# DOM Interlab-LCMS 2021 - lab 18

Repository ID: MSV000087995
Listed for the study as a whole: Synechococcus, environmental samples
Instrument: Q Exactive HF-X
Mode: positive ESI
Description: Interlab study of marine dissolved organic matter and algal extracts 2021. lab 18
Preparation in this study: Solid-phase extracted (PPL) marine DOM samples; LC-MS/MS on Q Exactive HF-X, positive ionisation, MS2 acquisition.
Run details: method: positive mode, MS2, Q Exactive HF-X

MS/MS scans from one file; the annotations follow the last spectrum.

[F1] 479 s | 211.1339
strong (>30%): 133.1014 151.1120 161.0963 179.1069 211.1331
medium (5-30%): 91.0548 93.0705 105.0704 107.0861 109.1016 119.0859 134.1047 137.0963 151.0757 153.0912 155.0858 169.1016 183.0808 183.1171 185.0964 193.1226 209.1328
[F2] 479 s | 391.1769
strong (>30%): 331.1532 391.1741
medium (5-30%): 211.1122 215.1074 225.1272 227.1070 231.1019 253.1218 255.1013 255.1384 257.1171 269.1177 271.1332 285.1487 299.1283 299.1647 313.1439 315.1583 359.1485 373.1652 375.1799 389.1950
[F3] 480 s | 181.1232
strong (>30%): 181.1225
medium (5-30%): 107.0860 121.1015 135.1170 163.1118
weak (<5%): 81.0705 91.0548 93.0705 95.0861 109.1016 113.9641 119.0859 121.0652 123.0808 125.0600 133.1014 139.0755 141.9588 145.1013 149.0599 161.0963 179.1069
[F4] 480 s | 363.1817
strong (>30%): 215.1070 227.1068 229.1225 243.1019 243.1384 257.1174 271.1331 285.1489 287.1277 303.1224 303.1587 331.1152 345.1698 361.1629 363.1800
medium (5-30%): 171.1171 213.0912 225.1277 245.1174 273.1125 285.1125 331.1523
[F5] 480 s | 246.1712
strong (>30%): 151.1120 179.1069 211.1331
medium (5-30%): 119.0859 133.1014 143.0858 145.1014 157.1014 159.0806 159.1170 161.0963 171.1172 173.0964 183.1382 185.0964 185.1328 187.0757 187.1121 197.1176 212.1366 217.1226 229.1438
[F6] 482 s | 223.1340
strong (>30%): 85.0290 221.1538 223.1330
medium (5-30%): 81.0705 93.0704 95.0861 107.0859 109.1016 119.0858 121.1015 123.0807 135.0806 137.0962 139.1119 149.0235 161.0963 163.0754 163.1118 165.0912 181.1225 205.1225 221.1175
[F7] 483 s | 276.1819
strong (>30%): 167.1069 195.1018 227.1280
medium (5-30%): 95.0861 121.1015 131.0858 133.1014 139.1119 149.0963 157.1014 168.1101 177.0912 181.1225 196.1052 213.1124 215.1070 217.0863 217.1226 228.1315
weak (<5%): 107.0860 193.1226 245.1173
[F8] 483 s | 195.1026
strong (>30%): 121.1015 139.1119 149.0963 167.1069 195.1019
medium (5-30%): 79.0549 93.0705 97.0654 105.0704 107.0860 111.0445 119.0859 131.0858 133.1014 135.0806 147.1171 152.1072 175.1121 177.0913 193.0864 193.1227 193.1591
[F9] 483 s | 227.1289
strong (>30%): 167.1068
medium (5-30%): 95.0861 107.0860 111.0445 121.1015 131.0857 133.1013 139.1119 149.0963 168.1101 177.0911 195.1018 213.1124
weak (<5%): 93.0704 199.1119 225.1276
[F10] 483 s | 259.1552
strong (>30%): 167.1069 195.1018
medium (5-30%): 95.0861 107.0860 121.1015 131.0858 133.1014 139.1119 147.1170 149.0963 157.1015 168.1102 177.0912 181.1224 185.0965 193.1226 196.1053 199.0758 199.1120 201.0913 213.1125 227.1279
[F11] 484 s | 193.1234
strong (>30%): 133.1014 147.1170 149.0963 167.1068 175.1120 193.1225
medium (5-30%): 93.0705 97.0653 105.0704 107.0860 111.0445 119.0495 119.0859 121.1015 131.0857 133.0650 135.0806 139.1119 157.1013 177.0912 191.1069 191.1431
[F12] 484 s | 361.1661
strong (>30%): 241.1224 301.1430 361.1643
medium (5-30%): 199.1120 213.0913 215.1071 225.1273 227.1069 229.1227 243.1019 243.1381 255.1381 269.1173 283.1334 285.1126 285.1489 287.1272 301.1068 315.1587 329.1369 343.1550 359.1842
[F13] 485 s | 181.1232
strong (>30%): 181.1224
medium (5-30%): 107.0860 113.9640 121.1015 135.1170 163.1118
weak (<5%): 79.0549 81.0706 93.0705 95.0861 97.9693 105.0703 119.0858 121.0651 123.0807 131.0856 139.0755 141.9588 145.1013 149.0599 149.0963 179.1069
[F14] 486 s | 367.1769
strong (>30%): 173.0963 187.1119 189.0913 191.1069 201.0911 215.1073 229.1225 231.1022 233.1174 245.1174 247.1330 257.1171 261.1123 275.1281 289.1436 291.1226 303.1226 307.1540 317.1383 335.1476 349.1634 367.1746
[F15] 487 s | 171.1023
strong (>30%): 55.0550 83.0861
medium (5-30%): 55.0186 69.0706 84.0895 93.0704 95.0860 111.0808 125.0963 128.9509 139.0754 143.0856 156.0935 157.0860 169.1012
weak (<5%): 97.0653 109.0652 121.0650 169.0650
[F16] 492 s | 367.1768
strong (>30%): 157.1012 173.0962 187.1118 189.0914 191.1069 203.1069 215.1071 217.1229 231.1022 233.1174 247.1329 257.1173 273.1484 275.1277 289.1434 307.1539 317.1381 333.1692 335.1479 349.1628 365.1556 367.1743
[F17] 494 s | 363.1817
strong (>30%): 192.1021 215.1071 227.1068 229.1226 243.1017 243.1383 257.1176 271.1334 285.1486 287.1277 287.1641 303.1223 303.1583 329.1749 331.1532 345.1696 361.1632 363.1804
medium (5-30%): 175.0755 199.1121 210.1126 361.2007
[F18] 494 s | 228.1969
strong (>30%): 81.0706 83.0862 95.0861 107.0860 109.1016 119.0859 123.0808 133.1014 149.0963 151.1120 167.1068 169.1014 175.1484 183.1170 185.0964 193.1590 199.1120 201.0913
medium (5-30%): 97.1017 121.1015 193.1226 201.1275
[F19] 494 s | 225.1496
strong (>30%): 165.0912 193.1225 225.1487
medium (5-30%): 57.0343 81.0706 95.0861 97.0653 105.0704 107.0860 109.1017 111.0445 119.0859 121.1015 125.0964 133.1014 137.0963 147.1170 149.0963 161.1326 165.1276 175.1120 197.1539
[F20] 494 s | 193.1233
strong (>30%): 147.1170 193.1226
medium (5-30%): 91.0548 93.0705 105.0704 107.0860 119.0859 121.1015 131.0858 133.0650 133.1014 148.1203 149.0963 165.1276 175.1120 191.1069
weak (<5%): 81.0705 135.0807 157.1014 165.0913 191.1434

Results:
F1 (211.1339): Ion formula C12H19O3+; adduct and structure open.
F2 (391.1769): Likely formula C21H26O7 ([M+H]+, ion C21H27O7+).
F3 (181.1232): Formula C11H16O2, ion [M+H]+. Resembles Dihydroactinidiolide (CC12CCCC(C)(C)C1=CC(=O)O2) but not peak for peak; possibly an isomer. (Organoheterocyclic compounds / Benzofurans) Co-elutes with F6, which gives this ion as a fragment: possibly formed in the source.
F4 (363.1817): Main product ions: 303.1587 C18H23O4+, 303.1224 C17H19O5+, 215.1070 C14H15O2+. Ion formula C20H27O6+; adduct and structure open. (p = 0.99)
F5 (246.1712): Fragment formulas: 229.1438 C12H21O4+, 211.1331 C12H19O3+, 179.1069 C11H15O2+, 151.1120 C10H15O+. Likely formula C12H20O4 ([M+NH4]+, ion C12H24NO4+). (p = 0.99)
F6 (223.1340): Ion formula C13H19O3+; adduct and structure open.
F7 (276.1819): Likely formula C13H22O5 ([M+NH4]+, ion C13H26NO5+).
Candidates for C13H22O5 [M+NH4]+, with the chance of each: dimethyl 4-oxoundecanedioate, COC(=O)CCCCCCC(=O)CCC(=O)OC 43%; dimethyl 6-oxoundecanedioate, COC(=O)CCCCC(=O)CCCCC(=O)OC 9%; dimethyl 5-oxoundecanedioate, COC(=O)CCCCCC(=O)CCCC(=O)OC 6%; dimethyl 2-(4-oxobutyl)heptanedioate, COC(=O)CCCCC(CCCC=O)C(=O)OC 6%; other 36%
F8 (195.1026): Ion formula C11H15O3+; adduct and structure open. (p = 1.00)
F9 (227.1289): Fragment formulas: 213.1124 C11H17O4+, 195.1018 C11H15O3+, 167.1068 C10H15O2+, 149.0963 C10H13O+, 139.1119 C9H15O+, 121.1015 C9H13+. Likely formula C12H18O4 ([M+H]+, ion C12H19O4+). (p = 0.97)
F10 (259.1552): Fragment formulas: 213.1125 C11H17O4+, 195.1018 C11H15O3+, 167.1069 C10H15O2+, 149.0963 C10H13O+. Likely formula C13H22O5 ([M+H]+, ion C13H23O5+). (p = 0.95).
Candidates for C13H22O5 [M+H]+, with the chance of each: dimethyl 4-oxoundecanedioate, COC(=O)CCCCCCC(=O)CCC(=O)OC 13%; other 87%
F11 (193.1234): Assigned ions: 175.1120 C12H15O+, 147.1170 C11H15+. Ion formula C12H17O2+; adduct and structure open. (p = 1.00)
F12 (361.1661): Fragments: 301.1430 C18H21O4+, 241.1224 C16H17O2+. Ion formula C20H25O6+; adduct and structure open. (p = 1.00)
F13 (181.1232): Ion formula C11H17O2+; adduct and structure open. Likely class: Benzofurans.
F14 (367.1769): Ion formula C19H27O7+; adduct and structure open.
F15 (171.1023): Fragment formulas: 111.0808 C7H11O+, 83.0861 C6H11+, 69.0706 C5H9+, 55.0550 C4H7+. Ion formula C9H15O3+; adduct and structure open. (p = 1.00)
F16 (367.1768): Ion formula C19H27O7+; adduct and structure open.
F17 (363.1817): Likely formula C20H26O6 ([M+H]+, ion C20H27O6+).
F18 (228.1969): Main product ions: 175.1484 C13H19+, 109.1016 C8H13+, 95.0861 C7H11+. Ion formula C13H26NO2+; adduct and structure open. (p = 0.99)
F19 (225.1496): Peaks explained: 197.1539 C12H21O2+, 193.1225 C12H17O2+, 165.0912 C10H13O2+. Ion formula C13H21O3+; adduct and structure open. (p = 1.00)
F20 (193.1233): Assigned ions: 175.1120 C12H15O+, 165.1276 C11H17O+, 149.0963 C10H13O+, 147.1170 C11H15+, 119.0859 C9H11+, 105.0704 C8H9+. Ion formula C12H17O2+; adduct and structure open. (p = 1.00) May be an in-source fragment of F18.
